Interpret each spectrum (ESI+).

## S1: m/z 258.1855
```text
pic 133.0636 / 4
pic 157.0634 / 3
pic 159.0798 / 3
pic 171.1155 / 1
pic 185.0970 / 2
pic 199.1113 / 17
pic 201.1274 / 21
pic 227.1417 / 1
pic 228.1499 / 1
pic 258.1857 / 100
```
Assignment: Putatively Dextrorphan (C17H23NO, [M+H]+): CN1CCC23CCCCC2C1Cc1ccc(O)cc13. (Morphinans). It comes off at 2.6 min.
Peaks:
133.0636: C9H9O+ loss of C8H15N
157.0634: C11H9O+ loss of C6H15N
159.0798: C11H11O+ loss of C6H13N
185.0970: C13H13O+ loss of C4H11N
199.1113: C14H15O+ loss of C3H9N
201.1274: C14H17O+ loss of C3H7N
227.1417: C16H19O+ loss of CH5N
258.1857: C17H24NO+ precursor

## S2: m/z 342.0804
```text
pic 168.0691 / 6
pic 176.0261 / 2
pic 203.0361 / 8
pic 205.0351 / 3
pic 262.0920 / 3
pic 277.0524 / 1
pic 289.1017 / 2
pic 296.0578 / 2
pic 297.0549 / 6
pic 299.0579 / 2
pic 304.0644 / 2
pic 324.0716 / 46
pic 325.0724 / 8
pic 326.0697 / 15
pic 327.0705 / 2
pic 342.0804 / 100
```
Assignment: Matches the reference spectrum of alpha-Hydroxymidazolam. Formula C18H13ClFN3O, ion [M+H]+, structure OCc1ncc2n1-c1ccc(Cl)cc1C(c1ccccc1F)=NC2. No standard was run, so an isomer is possible. It comes off at 3.0 min.
Peaks:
297.0549: C17H11ClFN2+ loss of CH3NO
324.0716: C18H12ClFN3+ loss of H2O
342.0804: C18H14ClFN3O+ precursor

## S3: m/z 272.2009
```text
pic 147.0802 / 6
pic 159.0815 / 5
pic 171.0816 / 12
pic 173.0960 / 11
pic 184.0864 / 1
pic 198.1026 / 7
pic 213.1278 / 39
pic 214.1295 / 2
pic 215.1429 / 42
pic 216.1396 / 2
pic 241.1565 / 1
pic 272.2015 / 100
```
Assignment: Ion formula C18H26NO+; adduct and structure open. Likely class: Morphinans. Confidence 1.00. It comes off at 3.0 min.
Peaks:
147.0802: C10H11O+ loss of C8H15N
173.0960: C12H13O+ loss of C6H13N
213.1278: C15H17O+ loss of C3H9N
215.1429: C15H19O+ loss of C3H7N
216.1396: C14H18NO+ loss of C4H8
272.2015: C18H26NO+ precursor

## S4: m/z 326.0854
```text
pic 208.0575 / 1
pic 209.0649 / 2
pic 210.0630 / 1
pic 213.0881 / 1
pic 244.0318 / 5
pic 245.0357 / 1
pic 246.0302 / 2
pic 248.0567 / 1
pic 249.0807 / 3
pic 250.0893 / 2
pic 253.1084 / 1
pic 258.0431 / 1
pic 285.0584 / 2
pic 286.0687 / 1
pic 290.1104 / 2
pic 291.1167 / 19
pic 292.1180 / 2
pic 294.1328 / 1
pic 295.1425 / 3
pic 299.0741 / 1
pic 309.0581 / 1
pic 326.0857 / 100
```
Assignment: [M+H]+, C18H13ClFN3, Cc1ncc2n1-c1ccc(Cl)cc1C(c1ccccc1F)=NC2, Midazolam [level 2] Stereochemistry is not determined. It comes off at 3.0 min.
Peaks:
244.0318: C14H8ClFN+ loss of C4H6N2
249.0807: C16H10FN2+ loss of C2H4ClN
285.0584: C16H11ClFN2+ loss of C2H3N
290.1104: C18H13FN3+ loss of HCl
299.0741: C17H13ClFN2+ loss of HCN
309.0581: C18H11ClFN2+ loss of NH3
326.0857: C18H14ClFN3+ precursor

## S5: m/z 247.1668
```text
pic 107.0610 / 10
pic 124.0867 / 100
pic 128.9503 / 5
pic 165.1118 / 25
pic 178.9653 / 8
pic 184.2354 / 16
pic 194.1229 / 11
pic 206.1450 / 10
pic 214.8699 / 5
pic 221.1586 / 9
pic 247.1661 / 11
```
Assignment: Ion formula C12H19N6+; adduct and structure open. Confidence 0.98. It comes off at 5.0 min.
Peaks:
107.0610: C6H7N2+ loss of C6H12N4
124.0867: C6H10N3+ loss of C6H9N3
165.1118: C8H13N4+ loss of C4H6N2
247.1661: C12H19N6+ precursor

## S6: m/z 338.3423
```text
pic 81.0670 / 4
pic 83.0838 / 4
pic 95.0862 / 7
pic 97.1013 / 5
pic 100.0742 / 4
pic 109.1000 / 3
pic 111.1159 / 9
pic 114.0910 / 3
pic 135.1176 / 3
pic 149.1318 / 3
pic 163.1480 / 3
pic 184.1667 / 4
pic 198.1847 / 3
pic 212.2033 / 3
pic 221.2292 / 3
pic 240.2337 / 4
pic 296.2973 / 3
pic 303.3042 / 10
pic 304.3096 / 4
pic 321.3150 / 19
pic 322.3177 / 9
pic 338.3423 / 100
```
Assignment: [M+H]+ of FA 22:1 amide, C22H43NO. Confidence 0.93. It comes off at 5.9 min.
Peaks:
83.0838: C6H11+
95.0862: C7H11+
97.1013: C7H13+
100.0742: C5H10NO+
109.1000: C8H13+
111.1159: C8H15+
114.0910: C6H12NO+
135.1176: C10H15+
149.1318: C11H17+ loss of C11H27NO
163.1480: C12H19+ loss of C10H25NO
198.1847: C12H24NO+ loss of C10H20
240.2337: C15H30NO+ loss of C7H14
303.3042: C22H39+ loss of H2O + NH3
321.3150: C22H41O+ loss of NH3
338.3423: C22H44NO+ precursor

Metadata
Species: Homo sapiens
Acquired on: maXis
Study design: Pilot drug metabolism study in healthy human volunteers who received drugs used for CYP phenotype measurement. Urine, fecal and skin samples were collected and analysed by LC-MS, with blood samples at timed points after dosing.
Run details: run type: standard
Data set: DrugMetabolism
MassIVE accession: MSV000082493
